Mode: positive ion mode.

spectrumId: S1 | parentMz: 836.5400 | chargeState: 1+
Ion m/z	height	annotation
91.0539	115	C7H7+
93.0696	97	C7H9+
95.0853	166	C7H11+
97.1010	73	C7H13+
105.0695	76	C8H9+
107.0851	65	C8H11+
109.1009	136	C8H13+
117.0694	90	C9H9+
119.0851	101	C9H11+
121.1006	72	C9H13+
123.1163	61	C9H15+
131.0851	136	C10H11+
133.1003	73	C10H13+
143.0847	47	C11H11+
145.1005	87	C11H13+
157.1005	42	C12H13+
159.1160	63	C12H15+
171.1155	47	C13H15+
184.0724	401
201.1623	43	C15H21+
207.9969	147
267.2670	60	C18H35O+
341.3033	231	C21H41O3+
354.2979	52	C21H40NO3+
385.2733	86	C25H37O3+
398.2673	44	C25H36NO3+
651.5317	999
Annotation: [M+H]+ of PS 40:6, C46H78NO10P (rule-based lipid annotation). Sum composition; the individual chains are not resolved. RT = 44.8 min

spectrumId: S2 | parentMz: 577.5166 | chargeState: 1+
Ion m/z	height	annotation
93.0695	66	C7H9+
95.0853	539	C7H11+
97.1009	256	C7H13+
107.0852	62	C8H11+
109.1009	377	C8H13+
111.1164	124	C8H15+
121.1007	220	C9H13+
123.1163	195	C9H15+
125.1321	38	C9H17+
135.1163	211	C10H15+
137.1320	78	C10H17+
149.1319	102	C11H17+
151.1473	49	C11H19+
153.1270	35	C10H17O+
163.1474	43	C12H19+
165.1630	33	C12H21+
239.2359	127	C16H31O+
247.2408	81	C18H31+
265.2513	214	C18H33O+
577.5161	999	C37H69O4+ precursor
Annotation: Composition C37H69O4+; not identified further. Confidence 1.00. RT = 45.1 min

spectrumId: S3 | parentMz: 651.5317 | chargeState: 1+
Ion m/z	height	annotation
91.0539	999	C7H7+
93.0696	549	C7H9+
95.0491	83	C6H7O+
95.0852	854	C7H11+
97.1009	283	C7H13+
105.0694	600	C8H9+
107.0852	229	C8H11+
109.1007	531	C8H13+
111.1164	77	C8H15+
115.0539	80	C9H7+
117.0695	591	C9H9+
119.0851	575	C9H11+
121.1007	184	C9H13+
123.1163	204	C9H15+
129.0694	270	C10H9+
131.0850	666	C10H11+
133.1006	327	C10H13+
135.1162	99	C10H15+
143.0851	252	C11H11+
145.1006	338	C11H13+
147.1165	82	C11H15+
157.1003	173	C12H13+
159.1160	209	C12H15+
161.1316	98	C12H17+
169.1000	82	C13H13+
173.1312	98	C13H17+
201.1640	85	C15H21+
341.3011	81
Annotation: C43H71O4+; most likely C43H72O5 as [M+H-H2O]+. No structure assigned. Confidence 0.94. RT = 45.2 min

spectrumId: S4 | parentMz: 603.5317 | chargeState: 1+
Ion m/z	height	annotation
91.0540	53	C7H7+
93.0697	193	C7H9+
95.0853	956	C7H11+
97.0647	40	C6H9O+
97.1009	351	C7H13+
107.0852	176	C8H11+
109.1009	636	C8H13+
111.1164	173	C8H15+
119.0851	60	C9H11+
121.1008	324	C9H13+
123.1165	358	C9H15+
133.1007	104	C10H13+
135.1164	296	C10H15+
137.1321	183	C10H17+
147.1162	71	C11H15+
149.1319	140	C11H17+
151.1476	82	C11H19+
153.1269	49	C10H17O+
161.1319	80	C12H17+
163.1475	124	C12H19+
165.1631	51	C12H21+
175.1476	84	C13H19+
245.2260	42	C18H29+
247.2411	77	C18H31+
263.2362	141	C18H31O+
265.2512	157	C18H33O+
267.2678	70	C18H35O+
603.5314	999	C39H71O4+ precursor
Annotation: C39H71O4+; most likely C39H72O5 as [M+H-H2O]+. No structure assigned. Class: Glycerolipids. Confidence 0.92. RT = 45.9 min

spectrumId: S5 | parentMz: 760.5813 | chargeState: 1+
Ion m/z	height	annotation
183.9794	999
185.0045	139
576.5935	65
620.6061	89
702.5741	81	C40H81NO6P+ (C2H2O2 lost)
718.4673	63
725.6632	73
743.5348	122
Annotation: Composition C42H83NO8P+; not identified further. Confidence 0.98. RT = 47.0 min

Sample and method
Species: Mus musculus
Instrument: LTQ Orbitrap Velos
Study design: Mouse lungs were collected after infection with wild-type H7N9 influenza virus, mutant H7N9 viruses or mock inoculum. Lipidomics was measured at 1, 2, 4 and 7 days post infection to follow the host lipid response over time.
Material: lung
Method: lipidomics LC-MS/MS positive mode, LTQ Orbitrap Velos
Time: 1 days
Project: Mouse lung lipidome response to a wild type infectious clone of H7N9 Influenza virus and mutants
Tags: omics, lipidomics, H7N9
